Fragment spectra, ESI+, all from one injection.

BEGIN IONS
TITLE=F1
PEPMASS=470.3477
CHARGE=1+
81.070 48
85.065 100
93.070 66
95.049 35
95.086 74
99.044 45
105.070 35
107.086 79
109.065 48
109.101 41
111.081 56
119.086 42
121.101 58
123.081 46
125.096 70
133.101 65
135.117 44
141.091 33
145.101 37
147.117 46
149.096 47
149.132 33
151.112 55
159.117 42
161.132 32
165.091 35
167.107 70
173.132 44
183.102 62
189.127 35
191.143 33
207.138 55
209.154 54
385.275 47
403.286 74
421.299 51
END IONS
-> Likely formula C26H44O6 ([M+NH4]+, ion C26H48NO6+). Confidence 0.95. Observed at 644 s.
Annotated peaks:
- 81.070 = C6H9+
- 85.065 = C5H9O+
- 93.070 = C7H9+
- 95.049 = C6H7O+
- 95.086 = C7H11+
- 99.044 = C5H7O2+
- 105.070 = C8H9+
- 107.086 = C8H11+
- 109.065 = C7H9O+
- 109.101 = C8H13+
- 111.081 = C7H11O+
- 119.086 = C9H11+
- 135.117 = C10H15+
- 141.091 = C8H13O2+
- 149.132 = C11H17+
- 161.132 = C12H17+
- 173.132 = C13H17+
- 183.102 = C10H15O3+
- 189.127 = C13H17O+
- 191.143 = C13H19O+
- 207.138 = C13H19O2+
- 209.154 = C13H21O2+
- 385.275 = C25H37O3+ loss of CH11NO3

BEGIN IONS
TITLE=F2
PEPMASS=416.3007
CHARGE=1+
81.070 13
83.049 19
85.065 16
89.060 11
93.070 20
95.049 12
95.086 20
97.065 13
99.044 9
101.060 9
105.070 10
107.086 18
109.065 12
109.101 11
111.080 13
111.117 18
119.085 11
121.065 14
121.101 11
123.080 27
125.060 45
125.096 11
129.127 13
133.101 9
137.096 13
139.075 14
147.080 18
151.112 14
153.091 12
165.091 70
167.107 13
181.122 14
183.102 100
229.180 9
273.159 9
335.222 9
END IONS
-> Likely formula C22H38O6 ([M+NH4]+, ion C22H42NO6+). Confidence 0.90. Observed at 646 s.
Annotated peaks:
- 81.070 = C6H9+
- 83.049 = C5H7O+
- 85.065 = C5H9O+
- 93.070 = C7H9+
- 95.049 = C6H7O+
- 95.086 = C7H11+
- 97.065 = C6H9O+
- 99.044 = C5H7O2+
- 101.060 = C5H9O2+
- 105.070 = C8H9+
- 107.086 = C8H11+
- 109.065 = C7H9O+
- 109.101 = C8H13+
- 111.080 = C7H11O+
- 111.117 = C8H15+
- 119.085 = C9H11+
- 125.060 = C7H9O2+
- 129.127 = C8H17O+
- 139.075 = C8H11O2+
- 147.080 = C10H11O+
- 181.122 = C11H17O2+
- 183.102 = C10H15O3+
- 229.180 = C13H25O3+ loss of C9H17NO3
- 335.222 = C20H31O4+ loss of C2H11NO2

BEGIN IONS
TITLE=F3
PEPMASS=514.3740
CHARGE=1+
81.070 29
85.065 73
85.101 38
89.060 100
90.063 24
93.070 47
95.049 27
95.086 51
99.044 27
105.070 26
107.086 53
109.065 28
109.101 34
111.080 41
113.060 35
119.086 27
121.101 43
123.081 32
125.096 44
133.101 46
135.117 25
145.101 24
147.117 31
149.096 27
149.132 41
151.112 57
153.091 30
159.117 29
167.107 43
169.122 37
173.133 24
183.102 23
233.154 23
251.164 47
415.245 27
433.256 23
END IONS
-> Likely formula C28H48O7 ([M+NH4]+, ion C28H52NO7+). Confidence 0.95. Observed at 650 s.
Annotated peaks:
- 81.070 = C6H9+
- 85.065 = C5H9O+
- 85.101 = C6H13+
- 93.070 = C7H9+
- 95.049 = C6H7O+
- 95.086 = C7H11+
- 99.044 = C5H7O2+
- 105.070 = C8H9+
- 107.086 = C8H11+
- 109.065 = C7H9O+
- 109.101 = C8H13+
- 111.080 = C7H11O+
- 113.060 = C6H9O2+
- 119.086 = C9H11+
- 135.117 = C10H15+
- 149.132 = C11H17+
- 169.122 = C10H17O2+
- 173.133 = C13H17+
- 183.102 = C10H15O3+
- 233.154 = C15H21O2+
- 251.164 = C15H23O3+

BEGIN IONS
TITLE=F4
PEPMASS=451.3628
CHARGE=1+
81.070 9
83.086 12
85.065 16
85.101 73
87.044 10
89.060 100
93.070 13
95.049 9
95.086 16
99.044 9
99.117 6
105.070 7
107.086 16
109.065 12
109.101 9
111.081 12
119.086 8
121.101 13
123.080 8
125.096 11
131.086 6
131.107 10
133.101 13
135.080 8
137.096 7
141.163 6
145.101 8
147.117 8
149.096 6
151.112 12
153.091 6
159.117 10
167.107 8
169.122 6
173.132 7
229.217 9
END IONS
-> Composition C24H51O7+; not identified further. Confidence 0.97. Observed at 651 s.
Annotated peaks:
- 81.070 = C6H9+
- 83.086 = C6H11+
- 85.065 = C5H9O+
- 85.101 = C6H13+
- 87.044 = C4H7O2+
- 93.070 = C7H9+
- 95.049 = C6H7O+
- 95.086 = C7H11+
- 99.044 = C5H7O2+
- 99.117 = C7H15+
- 105.070 = C8H9+
- 107.086 = C8H11+
- 109.065 = C7H9O+
- 109.101 = C8H13+
- 111.081 = C7H11O+
- 119.086 = C9H11+
- 131.107 = C7H15O2+
- 141.163 = C10H21+
- 169.122 = C10H17O2+
- 173.132 = C13H17+
- 229.217 = C14H29O2+

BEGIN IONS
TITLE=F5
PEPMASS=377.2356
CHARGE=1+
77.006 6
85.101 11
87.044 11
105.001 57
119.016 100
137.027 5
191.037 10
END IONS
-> Likely formula C19H36O5S ([M+H]+, ion C19H37O5S+). Confidence 0.92. Observed at 652 s.
Annotated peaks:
- 77.006 = C2H5OS+
- 85.101 = C6H13+
- 87.044 = C4H7O2+
- 105.001 = C3H5O2S+
- 119.016 = C4H7O2S+
- 137.027 = C4H9O3S+
- 191.037 = C7H11O4S+ loss of C12H26O

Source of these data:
Source given for the study: environmental samples
Instrument: Q Exactive
Study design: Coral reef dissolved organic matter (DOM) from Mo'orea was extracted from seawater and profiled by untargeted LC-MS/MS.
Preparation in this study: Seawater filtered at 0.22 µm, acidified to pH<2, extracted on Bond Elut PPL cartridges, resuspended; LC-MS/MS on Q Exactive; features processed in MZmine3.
Method: Q Exactive LC-MS/MS, PPL extract
Material: seawater DOM (PPL extract)
Setting: coral reef, Mo'orea
Study: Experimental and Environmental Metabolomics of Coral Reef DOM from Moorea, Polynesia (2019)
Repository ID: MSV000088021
